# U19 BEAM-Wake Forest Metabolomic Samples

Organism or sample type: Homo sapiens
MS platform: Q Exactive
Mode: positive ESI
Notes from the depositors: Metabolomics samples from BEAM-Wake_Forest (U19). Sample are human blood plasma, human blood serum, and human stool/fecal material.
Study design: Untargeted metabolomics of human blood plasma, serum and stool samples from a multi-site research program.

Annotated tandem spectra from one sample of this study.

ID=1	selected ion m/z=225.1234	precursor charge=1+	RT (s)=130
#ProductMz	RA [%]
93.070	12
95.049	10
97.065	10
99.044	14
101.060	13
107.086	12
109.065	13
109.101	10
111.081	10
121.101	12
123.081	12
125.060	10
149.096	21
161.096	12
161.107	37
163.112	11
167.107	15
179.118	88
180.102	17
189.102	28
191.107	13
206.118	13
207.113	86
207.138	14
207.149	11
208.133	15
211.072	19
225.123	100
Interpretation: C11H17N2O3+; most likely C11H16N2O3 as [M+H]+. No structure assigned. (p = 0.86).
Annotated peaks: m/z 225.123 C11H17N2O3+ precursor; m/z 207.113 C11H15N2O2+ (loss of H2O); m/z 189.102 C11H13N2O+ (loss of 2 H2O); m/z 180.102 C10H14NO2+ (loss of CH3NO); m/z 179.118 C10H15N2O+ (loss of CH2O2); m/z 167.107 C10H15O2+ (loss of CH2N2O); m/z 161.107 C10H13N2+ (loss of CH2O2 + H2O); m/z 149.096 C10H13O+ (loss of CH4N2O2); m/z 125.060 C7H9O2+; m/z 123.081 C8H11O+; m/z 121.101 C9H13+; m/z 111.081 C7H11O+; m/z 109.101 C8H13+; m/z 109.065 C7H9O+; m/z 107.086 C8H11+; m/z 101.060 C5H9O2+; m/z 99.044 C5H7O2+; m/z 97.065 C6H9O+; m/z 95.049 C6H7O+; m/z 93.070 C7H9+

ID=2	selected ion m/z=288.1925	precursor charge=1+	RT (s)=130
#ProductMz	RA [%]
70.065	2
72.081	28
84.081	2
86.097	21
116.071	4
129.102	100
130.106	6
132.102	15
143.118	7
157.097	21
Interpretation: Level 3: related to the [M+H]+ ion of ValylIsoleucine, CCC(C)C(NC(=O)C(N)C(C)C)C(=O)O, with +C2H3NO (+57.0215 Da). Formula C13H25N3O4, [M+H]+. The scaffold is a hypothesis.
Annotated peaks: m/z 143.118 C7H15N2O+; m/z 132.102 C6H14NO2+; m/z 129.102 C6H13N2O+; m/z 116.071 C5H10NO2+; m/z 86.097 C5H12N+; m/z 84.081 C5H10N+; m/z 72.081 C4H10N+; m/z 70.065 C4H8N+

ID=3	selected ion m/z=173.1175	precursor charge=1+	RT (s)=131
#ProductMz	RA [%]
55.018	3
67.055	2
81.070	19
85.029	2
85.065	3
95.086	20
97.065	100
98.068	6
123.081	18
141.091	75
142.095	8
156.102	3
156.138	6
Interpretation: Composition C9H17O3+; not identified further. (p = 1.00).
Annotated peaks: m/z 141.091 C8H13O2+ (loss of CH4O); m/z 123.081 C8H11O+ (loss of CH6O2); m/z 97.065 C6H9O+ (loss of C3H8O2); m/z 95.086 C7H11+ (loss of C2H6O3); m/z 81.070 C6H9+ (loss of C3H8O3)

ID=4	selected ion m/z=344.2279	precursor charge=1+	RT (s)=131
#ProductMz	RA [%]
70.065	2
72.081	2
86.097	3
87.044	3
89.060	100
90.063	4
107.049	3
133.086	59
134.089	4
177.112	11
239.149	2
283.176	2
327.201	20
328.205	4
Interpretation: [M+NH4]+ of C14H30O8: heptaethylene glycol, OCCOCCOCCOCCOCCOCCOCCO, or an isomer much like it. Likely class: Organooxygen compounds. (p = 0.98).
Annotated peaks: m/z 327.201 C14H31O8+ (loss of NH3); m/z 177.112 C8H17O4+; m/z 133.086 C6H13O3+; m/z 89.060 C4H9O2+
Candidates for C14H30O8 [M+NH4]+, with the chance of each: heptaethylene glycol, OCCOCCOCCOCCOCCOCCOCCO, p=48%; other, p=52%

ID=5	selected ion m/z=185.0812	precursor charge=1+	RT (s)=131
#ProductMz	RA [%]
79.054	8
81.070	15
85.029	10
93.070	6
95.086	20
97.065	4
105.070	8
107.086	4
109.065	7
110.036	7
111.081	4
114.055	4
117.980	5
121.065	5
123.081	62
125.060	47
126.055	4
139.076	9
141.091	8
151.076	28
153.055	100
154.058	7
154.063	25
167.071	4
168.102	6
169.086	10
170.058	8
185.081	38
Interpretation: C9H13O4+; most likely C9H12O4 as [M+H]+. No structure assigned. (p = 0.98).
Annotated peaks: m/z 185.081 C9H13O4+ precursor; m/z 154.063 C8H10O3+•; m/z 153.055 C8H9O3+ (loss of CH4O); m/z 141.091 C8H13O2+ (loss of CO2); m/z 139.076 C8H11O2+ (loss of CH2O2); m/z 125.060 C7H9O2+ (loss of C2H4O2); m/z 123.081 C8H11O+ (loss of CH2O3); m/z 121.065 C8H9O+ (loss of CH2O2 + H2O); m/z 111.081 C7H11O+ (loss of C2H2O3); m/z 109.065 C7H9O+ (loss of C2H4O3); m/z 107.086 C8H11+ (loss of CH2O4); m/z 105.070 C8H9+ (loss of CH4O4); m/z 95.086 C7H11+ (loss of C2H2O4); m/z 93.070 C7H9+ (loss of C2H4O4); m/z 85.029 C4H5O2+; m/z 81.070 C6H9+; m/z 79.054 C6H7+
Candidates for C9H12O4 [M+H]+, with the chance of each: 3,4,5-Trimethoxyphenol, COc1cc(O)cc(OC)c1OC, p=9%; 2,4,5-trimethoxyphenol, COc1cc(OC)c(OC)cc1O, p=3%; other, p=88%

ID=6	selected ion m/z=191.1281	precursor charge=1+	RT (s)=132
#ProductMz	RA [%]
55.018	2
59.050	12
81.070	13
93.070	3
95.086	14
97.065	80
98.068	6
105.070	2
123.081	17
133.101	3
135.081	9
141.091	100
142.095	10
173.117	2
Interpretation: C9H19O4+; most likely C9H18O4 as [M+H]+. No structure assigned. (p = 0.96).
Annotated peaks: m/z 141.091 C8H13O2+ (loss of CH6O2); m/z 123.081 C8H11O+ (loss of CH8O3); m/z 97.065 C6H9O+ (loss of C3H10O3); m/z 95.086 C7H11+ (loss of C2H8O4); m/z 81.070 C6H9+; m/z 59.050 C3H7O+
Candidates for C9H18O4 [M+H]+, with the chance of each: 2-(methoxymethyl)-4,6-dimethyloxane-3,5-diol, COCC1OC(C)C(O)C(C)C1O, p=4%; methyl (6S)-6,8-dihydroxyoctanoate, COC(=O)CCCCC(O)CCO, p=4%; 2-(methoxymethyl)-5,6-dimethyloxane-3,4-diol, COCC1OC(C)C(C)C(O)C1O, p=4%; other, p=88%

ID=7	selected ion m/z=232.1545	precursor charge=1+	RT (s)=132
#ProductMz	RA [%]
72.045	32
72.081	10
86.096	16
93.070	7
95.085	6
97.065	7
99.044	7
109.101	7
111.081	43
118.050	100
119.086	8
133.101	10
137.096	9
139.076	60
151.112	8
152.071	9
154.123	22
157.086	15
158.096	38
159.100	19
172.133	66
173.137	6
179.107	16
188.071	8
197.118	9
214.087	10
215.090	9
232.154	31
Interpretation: Composition C11H22NO4+; not identified further. (p = 0.99).
Annotated peaks: m/z 232.154 C11H22NO4+ precursor; m/z 197.118 C11H17O3+ (loss of H2O + NH3); m/z 179.107 C11H15O2+ (loss of 2 H2O + NH3); m/z 172.133 C9H18NO2+ (loss of C2H4O2); m/z 157.086 C8H13O3+ (loss of C3H9NO); m/z 154.123 C9H16NO+ (loss of C2H6O3); m/z 152.071 C8H10NO2+ (loss of C3H12O2); m/z 151.112 C10H15O+ (loss of CH7NO3); m/z 139.076 C8H11O2+ (loss of C3H11NO2); m/z 137.096 C9H13O+ (loss of C2H9NO3); m/z 133.101 C10H13+ (loss of CH9NO4); m/z 119.086 C9H11+; m/z 111.081 C7H11O+; m/z 109.101 C8H13+; m/z 99.044 C5H7O2+; m/z 97.065 C6H9O+; m/z 95.085 C7H11+; m/z 93.070 C7H9+

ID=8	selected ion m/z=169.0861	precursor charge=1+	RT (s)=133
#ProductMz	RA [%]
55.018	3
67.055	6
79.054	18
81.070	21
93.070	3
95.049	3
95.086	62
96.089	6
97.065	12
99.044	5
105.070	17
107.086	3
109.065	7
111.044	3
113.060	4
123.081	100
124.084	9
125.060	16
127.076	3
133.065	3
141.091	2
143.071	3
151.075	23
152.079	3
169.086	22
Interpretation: Composition C9H13O3+; not identified further. (p = 1.00).
Annotated peaks: m/z 169.086 C9H13O3+ precursor; m/z 151.075 C9H11O2+ (loss of H2O); m/z 125.060 C7H9O2+ (loss of C2H4O); m/z 123.081 C8H11O+ (loss of CH2O2); m/z 113.060 C6H9O2+ (loss of C3H4O); m/z 109.065 C7H9O+ (loss of C2H4O2); m/z 105.070 C8H9+ (loss of CH2O2 + H2O); m/z 99.044 C5H7O2+ (loss of C4H6O); m/z 97.065 C6H9O+ (loss of C3H4O2); m/z 95.086 C7H11+ (loss of C2H2O3); m/z 81.070 C6H9+ (loss of C3H4O3); m/z 79.054 C6H7+ (loss of C3H6O3); m/z 67.055 C5H7+

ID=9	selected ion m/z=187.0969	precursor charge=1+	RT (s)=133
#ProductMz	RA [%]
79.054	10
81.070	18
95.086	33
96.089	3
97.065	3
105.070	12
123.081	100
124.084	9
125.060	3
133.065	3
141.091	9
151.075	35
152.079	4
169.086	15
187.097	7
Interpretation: Composition C9H15O4+; not identified further. (p = 1.00).
Annotated peaks: m/z 187.097 C9H15O4+ precursor; m/z 169.086 C9H13O3+ (loss of H2O); m/z 151.075 C9H11O2+ (loss of 2 H2O); m/z 141.091 C8H13O2+ (loss of CH2O2); m/z 123.081 C8H11O+ (loss of CH2O2 + H2O); m/z 105.070 C8H9+ (loss of CH6O4); m/z 95.086 C7H11+ (loss of C2H4O4); m/z 81.070 C6H9+; m/z 79.054 C6H7+

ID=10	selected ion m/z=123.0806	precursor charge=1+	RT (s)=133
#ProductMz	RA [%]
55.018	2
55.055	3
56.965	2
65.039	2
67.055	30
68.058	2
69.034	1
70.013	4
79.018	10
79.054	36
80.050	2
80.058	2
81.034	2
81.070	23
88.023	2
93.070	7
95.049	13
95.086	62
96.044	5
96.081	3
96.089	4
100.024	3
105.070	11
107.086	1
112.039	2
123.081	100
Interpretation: Composition C8H11O+; not identified further. (p = 1.00).
Annotated peaks: m/z 123.081 C8H11O+ precursor; m/z 105.070 C8H9+ (loss of H2O); m/z 95.086 C7H11+ (loss of CO); m/z 95.049 C6H7O+ (loss of C2H4); m/z 93.070 C7H9+ (loss of CH2O); m/z 81.070 C6H9+ (loss of C2H2O); m/z 79.054 C6H7+ (loss of C2H4O); m/z 79.018 C5H3O+ (loss of C3H8); m/z 67.055 C5H7+ (loss of C3H4O); m/z 55.055 C4H7+ (loss of C4H4O)

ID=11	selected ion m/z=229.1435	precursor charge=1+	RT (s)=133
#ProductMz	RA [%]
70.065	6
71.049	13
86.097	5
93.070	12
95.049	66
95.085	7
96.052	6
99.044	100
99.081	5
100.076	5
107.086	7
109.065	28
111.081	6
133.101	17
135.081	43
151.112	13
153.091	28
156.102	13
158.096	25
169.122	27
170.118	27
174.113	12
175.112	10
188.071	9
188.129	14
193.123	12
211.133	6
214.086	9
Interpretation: C12H21O4+; most likely C12H20O4 as [M+H]+. No structure assigned. (p = 0.92).
Annotated peaks: m/z 211.133 C12H19O3+ (loss of H2O); m/z 193.123 C12H17O2+ (loss of 2 H2O); m/z 175.112 C12H15O+ (loss of 3 H2O); m/z 169.122 C10H17O2+ (loss of C2H4O2); m/z 153.091 C9H13O2+ (loss of C3H8O2); m/z 151.112 C10H15O+ (loss of C2H6O3); m/z 135.081 C9H11O+ (loss of C3H10O3); m/z 133.101 C10H13+ (loss of C2H8O4); m/z 111.081 C7H11O+; m/z 109.065 C7H9O+; m/z 107.086 C8H11+; m/z 99.081 C6H11O+; m/z 99.044 C5H7O2+; m/z 95.085 C7H11+; m/z 95.049 C6H7O+; m/z 93.070 C7H9+; m/z 71.049 C4H7O+

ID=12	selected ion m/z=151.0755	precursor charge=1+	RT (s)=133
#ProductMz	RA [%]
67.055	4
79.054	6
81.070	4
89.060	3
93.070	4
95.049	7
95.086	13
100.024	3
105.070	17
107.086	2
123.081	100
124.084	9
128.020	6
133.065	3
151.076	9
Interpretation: Composition C9H11O2+; not identified further. (p = 1.00).
Annotated peaks: m/z 151.076 C9H11O2+ precursor; m/z 123.081 C8H11O+ (loss of CO); m/z 105.070 C8H9+ (loss of CH2O2); m/z 95.086 C7H11+ (loss of C2O2); m/z 95.049 C6H7O+ (loss of C3H4O); m/z 81.070 C6H9+ (loss of C3H2O2); m/z 79.054 C6H7+ (loss of C3H4O2)

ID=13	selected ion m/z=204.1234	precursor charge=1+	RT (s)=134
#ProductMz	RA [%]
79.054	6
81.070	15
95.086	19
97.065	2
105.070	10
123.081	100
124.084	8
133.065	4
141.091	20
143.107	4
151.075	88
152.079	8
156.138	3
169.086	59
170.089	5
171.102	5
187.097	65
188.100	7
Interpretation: C9H18NO4+; most likely C9H14O4 as [M+NH4]+. No structure assigned. (p = 0.98).
Annotated peaks: m/z 187.097 C9H15O4+ (loss of NH3); m/z 169.086 C9H13O3+ (loss of H2O + NH3); m/z 151.075 C9H11O2+ (loss of 2 H2O + NH3); m/z 141.091 C8H13O2+ (loss of CH5NO2); m/z 133.065 C9H9O+ (loss of H9NO3); m/z 123.081 C8H11O+ (loss of CH7NO3); m/z 105.070 C8H9+ (loss of CH9NO4); m/z 95.086 C7H11+; m/z 81.070 C6H9+; m/z 79.054 C6H7+

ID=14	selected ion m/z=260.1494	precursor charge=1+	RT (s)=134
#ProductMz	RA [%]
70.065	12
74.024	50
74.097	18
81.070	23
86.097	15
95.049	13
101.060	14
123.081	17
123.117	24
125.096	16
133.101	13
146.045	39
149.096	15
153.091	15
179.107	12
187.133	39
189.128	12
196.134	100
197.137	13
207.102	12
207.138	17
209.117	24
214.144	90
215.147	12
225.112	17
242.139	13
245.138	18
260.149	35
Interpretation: C12H22NO5+; most likely C12H21NO5 as [M+H]+. No structure assigned. (p = 0.97).
Annotated peaks: m/z 260.149 C12H22NO5+ precursor; m/z 242.139 C12H20NO4+ (loss of H2O); m/z 225.112 C12H17O4+ (loss of H2O + NH3); m/z 214.144 C11H20NO3+ (loss of CH2O2); m/z 207.102 C12H15O3+ (loss of 2 H2O + NH3); m/z 196.134 C11H18NO2+ (loss of CH2O2 + H2O); m/z 187.133 C10H19O3+ (loss of C2H3NO2); m/z 179.107 C11H15O2+ (loss of CH7NO3); m/z 153.091 C9H13O2+; m/z 149.096 C10H13O+; m/z 146.045 C5H8NO4+; m/z 133.101 C10H13+; m/z 125.096 C8H13O+; m/z 123.117 C9H15+; m/z 123.081 C8H11O+; m/z 101.060 C5H9O2+; m/z 95.049 C6H7O+; m/z 86.097 C5H12N+; m/z 81.070 C6H9+; m/z 74.097 C4H12N+; m/z 74.024 C2H4NO2+; m/z 70.065 C4H8N+
Candidates for C12H21NO5 [M+H]+, with the chance of each: NC(CC(=O)CCCCCCCC(=O)O)C(=O)O (in silico), p=13%; other, p=87%

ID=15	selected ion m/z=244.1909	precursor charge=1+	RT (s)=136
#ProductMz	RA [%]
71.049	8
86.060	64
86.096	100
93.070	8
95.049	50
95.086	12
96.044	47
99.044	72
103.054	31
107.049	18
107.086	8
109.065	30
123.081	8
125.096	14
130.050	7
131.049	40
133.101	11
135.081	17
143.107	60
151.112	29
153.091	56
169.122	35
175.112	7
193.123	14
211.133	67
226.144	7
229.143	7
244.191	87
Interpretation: C13H26NO3+; most likely C13H25NO3 as [M+H]+. No structure assigned. (p = 0.91).
Annotated peaks: m/z 244.191 C13H26NO3+ precursor; m/z 169.122 C10H17O2+ (loss of C3H9NO); m/z 151.112 C10H15O+ (loss of C3H11NO2); m/z 143.107 C8H15O2+; m/z 133.101 C10H13+; m/z 130.050 C5H8NO3+; m/z 125.096 C8H13O+; m/z 123.081 C8H11O+; m/z 109.065 C7H9O+; m/z 107.086 C8H11+; m/z 107.049 C7H7O+; m/z 103.054 C8H7+; m/z 99.044 C5H7O2+; m/z 96.044 C5H6NO+; m/z 95.086 C7H11+; m/z 95.049 C6H7O+; m/z 93.070 C7H9+; m/z 86.096 C5H12N+; m/z 86.060 C4H8NO+; m/z 71.049 C4H7O+

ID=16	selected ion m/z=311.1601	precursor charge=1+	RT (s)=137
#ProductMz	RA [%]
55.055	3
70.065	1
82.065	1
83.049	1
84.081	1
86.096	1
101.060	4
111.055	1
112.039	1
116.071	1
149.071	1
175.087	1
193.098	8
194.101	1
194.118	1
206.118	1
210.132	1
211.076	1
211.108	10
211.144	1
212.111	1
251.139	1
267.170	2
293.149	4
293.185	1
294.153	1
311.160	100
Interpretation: Tentative composition C15H23N2O5+. (p = 0.68).
Annotated peaks: m/z 311.160 C15H23N2O5+ precursor; m/z 293.149 C15H21N2O4+ (loss of H2O); m/z 267.170 C14H23N2O3+ (loss of CO2); m/z 251.139 C13H19N2O3+ (loss of C2H4O2); m/z 211.144 C11H19N2O2+; m/z 211.108 C10H15N2O3+; m/z 211.076 C14H11O2+; m/z 206.118 C12H16NO2+; m/z 194.118 C11H16NO2+; m/z 193.098 C10H13N2O2+; m/z 175.087 C10H11N2O+; m/z 149.071 C8H9N2O+; m/z 116.071 C5H10NO2+; m/z 112.039 C5H6NO2+; m/z 111.055 C5H7N2O+; m/z 101.060 C5H9O2+; m/z 86.096 C5H12N+; m/z 84.081 C5H10N+; m/z 83.049 C5H7O+; m/z 82.065 C5H8N+; m/z 70.065 C4H8N+; m/z 55.055 C4H7+
Candidates for C15H22N2O5 [M+H]+, with the chance of each: 5-[[3-(4-carboxybutoxy)-2-pyridinyl]amino]pentanoic acid, O=C(O)CCCCNc1ncccc1OCCCCC(=O)O, p=31%; O=C(O)CCCCN(CCCCC(=O)O)c1ncccc1O (in silico), p=3%; other, p=66%

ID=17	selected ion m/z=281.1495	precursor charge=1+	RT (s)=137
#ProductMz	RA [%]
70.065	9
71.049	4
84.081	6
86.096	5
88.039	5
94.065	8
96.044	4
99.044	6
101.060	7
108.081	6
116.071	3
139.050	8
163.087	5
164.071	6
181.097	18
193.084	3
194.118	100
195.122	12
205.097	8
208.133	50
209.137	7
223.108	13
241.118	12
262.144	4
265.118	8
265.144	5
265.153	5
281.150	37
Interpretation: C14H21N2O4+; most likely C14H20N2O4 as [M+H]+. No structure assigned. (p = 0.83).
Annotated peaks: m/z 281.150 C14H21N2O4+ precursor; m/z 265.118 C13H17N2O4+ (loss of CH4); m/z 241.118 C11H17N2O4+ (loss of C3H4); m/z 223.108 C11H15N2O3+ (loss of C3H6O); m/z 208.133 C12H18NO2+ (loss of C2H3NO2); m/z 205.097 C11H13N2O2+ (loss of C3H8O2); m/z 194.118 C11H16NO2+ (loss of C3H5NO2); m/z 181.097 C9H13N2O2+; m/z 164.071 C9H10NO2+; m/z 163.087 C9H11N2O+; m/z 139.050 C6H7N2O2+; m/z 108.081 C7H10N+; m/z 101.060 C5H9O2+; m/z 99.044 C5H7O2+; m/z 96.044 C5H6NO+; m/z 94.065 C6H8N+; m/z 88.039 C3H6NO2+; m/z 86.096 C5H12N+; m/z 84.081 C5H10N+; m/z 70.065 C4H8N+

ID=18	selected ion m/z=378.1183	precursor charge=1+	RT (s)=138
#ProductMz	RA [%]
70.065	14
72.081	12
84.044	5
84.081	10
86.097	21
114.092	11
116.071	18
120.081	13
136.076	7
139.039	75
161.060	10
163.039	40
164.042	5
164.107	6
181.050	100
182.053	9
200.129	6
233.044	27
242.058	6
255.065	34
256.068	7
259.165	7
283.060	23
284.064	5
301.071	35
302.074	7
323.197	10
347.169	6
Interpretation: Composition C18H20NO8+; not identified further. (p = 0.98).
Annotated peaks: m/z 301.071 C16H13O6+ (loss of C2H7NO2); m/z 283.060 C16H11O5+ (loss of C2H9NO3); m/z 255.065 C15H11O4+; m/z 233.044 C12H9O5+; m/z 181.050 C9H9O4+; m/z 164.107 C10H14NO+; m/z 163.039 C9H7O3+; m/z 161.060 C10H9O2+; m/z 139.039 C7H7O3+

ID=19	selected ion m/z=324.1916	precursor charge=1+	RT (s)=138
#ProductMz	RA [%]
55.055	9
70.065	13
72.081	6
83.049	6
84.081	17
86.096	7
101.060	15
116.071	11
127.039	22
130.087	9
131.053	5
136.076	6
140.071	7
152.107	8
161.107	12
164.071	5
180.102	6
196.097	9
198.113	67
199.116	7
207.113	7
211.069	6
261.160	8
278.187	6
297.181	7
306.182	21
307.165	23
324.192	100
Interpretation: Composition C16H26N3O4+; not identified further. (p = 0.96).
Annotated peaks: m/z 324.192 C16H26N3O4+ precursor; m/z 307.165 C16H23N2O4+ (loss of NH3); m/z 306.182 C16H24N3O3+ (loss of H2O); m/z 297.181 C15H25N2O4+ (loss of HCN); m/z 278.187 C15H24N3O2+ (loss of CH2O2); m/z 261.160 C15H21N2O2+ (loss of CH5NO2); m/z 207.113 C11H15N2O2+; m/z 198.113 C10H16NO3+; m/z 196.097 C10H14NO3+; m/z 180.102 C10H14NO2+; m/z 164.071 C9H10NO2+; m/z 161.107 C10H13N2+; m/z 152.107 C9H14NO+; m/z 140.071 C7H10NO2+; m/z 136.076 C8H10NO+; m/z 130.087 C6H12NO2+; m/z 127.039 C6H7O3+; m/z 116.071 C5H10NO2+; m/z 101.060 C5H9O2+; m/z 86.096 C5H12N+; m/z 84.081 C5H10N+; m/z 83.049 C5H7O+; m/z 72.081 C4H10N+; m/z 70.065 C4H8N+; m/z 55.055 C4H7+

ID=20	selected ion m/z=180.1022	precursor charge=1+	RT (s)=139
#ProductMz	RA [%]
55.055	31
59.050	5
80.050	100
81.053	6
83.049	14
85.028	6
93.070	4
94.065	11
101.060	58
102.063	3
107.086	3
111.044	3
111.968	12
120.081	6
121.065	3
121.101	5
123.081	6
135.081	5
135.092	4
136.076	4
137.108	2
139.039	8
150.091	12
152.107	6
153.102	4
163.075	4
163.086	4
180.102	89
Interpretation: Composition C10H14NO2+; not identified further. (p = 0.99).
Annotated peaks: m/z 180.102 C10H14NO2+ precursor; m/z 152.107 C9H14NO+ (loss of CO); m/z 150.091 C9H12NO+ (loss of CH2O); m/z 135.081 C9H11O+ (loss of CH3NO); m/z 123.081 C8H11O+ (loss of C2H3NO); m/z 121.101 C9H13+ (loss of CHNO2); m/z 120.081 C8H10N+ (loss of C2H4O2); m/z 101.060 C5H9O2+ (loss of C5H5N); m/z 94.065 C6H8N+ (loss of C4H6O2); m/z 93.070 C7H9+ (loss of C3H5NO2); m/z 85.028 C4H5O2+ (loss of C6H9N); m/z 83.049 C5H7O+ (loss of C5H7NO); m/z 80.050 C5H6N+; m/z 59.050 C3H7O+; m/z 55.055 C4H7+
